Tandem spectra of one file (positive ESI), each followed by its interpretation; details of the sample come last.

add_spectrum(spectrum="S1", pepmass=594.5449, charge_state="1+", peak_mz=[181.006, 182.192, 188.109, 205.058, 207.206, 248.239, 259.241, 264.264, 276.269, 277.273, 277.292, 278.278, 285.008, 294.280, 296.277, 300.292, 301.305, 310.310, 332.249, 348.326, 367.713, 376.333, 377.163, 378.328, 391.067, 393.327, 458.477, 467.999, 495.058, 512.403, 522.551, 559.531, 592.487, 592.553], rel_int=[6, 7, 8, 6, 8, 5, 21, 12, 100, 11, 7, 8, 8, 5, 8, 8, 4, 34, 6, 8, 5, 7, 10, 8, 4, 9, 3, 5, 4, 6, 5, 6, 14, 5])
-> Ion formula C37H72NO4+; adduct and structure open. Estimated probability 0.97. Eluted at 656 s.
Peak assignments: 348.326 = C23H42NO+ | 310.310 = C20H40NO+ | 294.280 = C19H36NO+ | 276.269 = C19H34N+ | 259.241 = C19H31+

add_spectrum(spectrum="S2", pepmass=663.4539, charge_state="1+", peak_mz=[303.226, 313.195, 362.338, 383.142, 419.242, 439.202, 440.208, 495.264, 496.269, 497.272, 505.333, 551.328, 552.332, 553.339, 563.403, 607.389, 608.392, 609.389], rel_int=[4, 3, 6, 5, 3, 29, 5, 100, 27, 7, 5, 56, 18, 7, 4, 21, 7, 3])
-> [M+H]+ of Tris(2,4-di-tert-butylphenyl)phosphate (C42H63O4P); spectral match. CC(C)(C)c1ccc(OP(=O)(Oc2ccc(C(C)(C)C)cc2C(C)(C)C)Oc2ccc(C(C)(C)C)cc2C(C)(C)C)c(C(C)(C)C)c1 Isomers are not excluded. (Organic phosphoric acids and derivatives). Eluted at 678 s.
Peak assignments: 607.389 = C38H56O4P+ | 551.328 = C34H48O4P+ | 495.264 = C30H40O4P+ | 439.202 = C26H32O4P+ | 383.142 = C22H24O4P+

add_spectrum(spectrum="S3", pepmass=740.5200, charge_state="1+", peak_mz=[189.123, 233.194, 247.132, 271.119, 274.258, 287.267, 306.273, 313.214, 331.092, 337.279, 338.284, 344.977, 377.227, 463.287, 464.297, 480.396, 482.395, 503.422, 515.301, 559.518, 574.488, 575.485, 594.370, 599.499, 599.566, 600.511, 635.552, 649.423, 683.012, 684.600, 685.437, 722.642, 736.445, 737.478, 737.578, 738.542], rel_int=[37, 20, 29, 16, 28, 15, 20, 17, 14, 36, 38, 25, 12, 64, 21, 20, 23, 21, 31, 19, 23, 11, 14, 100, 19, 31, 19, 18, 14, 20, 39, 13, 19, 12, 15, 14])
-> [M+H]+ of PE 36:4, C41H74NO8P (rule-based lipid annotation). Eluted at 688 s.
Peak assignments: 600.511 = C35H71NO4P+ | 594.370 = C33H55O7P+• | 515.301 = C26H46NO7P+• | 503.422 = C29H60O4P+ | 482.395 = C25H57NO5P+ | 377.227 = C29H29+ | 338.284 = C24H36N+ | 313.214 = C14H34O5P+ | 247.132 = C15H19O3+

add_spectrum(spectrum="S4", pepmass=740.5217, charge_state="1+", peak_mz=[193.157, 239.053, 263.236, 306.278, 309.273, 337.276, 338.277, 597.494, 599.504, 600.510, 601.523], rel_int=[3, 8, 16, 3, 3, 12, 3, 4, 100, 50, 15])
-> [M+H]+ of PE 36:4, C41H74NO8P (rule-based lipid annotation). Eluted at 725 s.
Peak assignments: 599.504 = C39H67O4+ | 337.276 = C24H35N+• | 263.236 = C18H31O+

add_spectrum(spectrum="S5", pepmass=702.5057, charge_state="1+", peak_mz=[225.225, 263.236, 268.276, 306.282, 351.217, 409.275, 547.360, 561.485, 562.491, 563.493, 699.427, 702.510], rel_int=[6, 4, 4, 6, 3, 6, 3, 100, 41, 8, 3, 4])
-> Fragments are those of a phosphatidylethanolamine. Mass fits PE 33:2, C38H72NO8P, as [M+H]+. Eluted at 727 s.
Peak assignments: 702.510 = C38H73NO8P+ precursor | 561.485 = C36H65O4+ | 263.236 = C18H31O+

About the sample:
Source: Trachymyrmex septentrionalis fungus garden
Acquired on: maXis
Sample: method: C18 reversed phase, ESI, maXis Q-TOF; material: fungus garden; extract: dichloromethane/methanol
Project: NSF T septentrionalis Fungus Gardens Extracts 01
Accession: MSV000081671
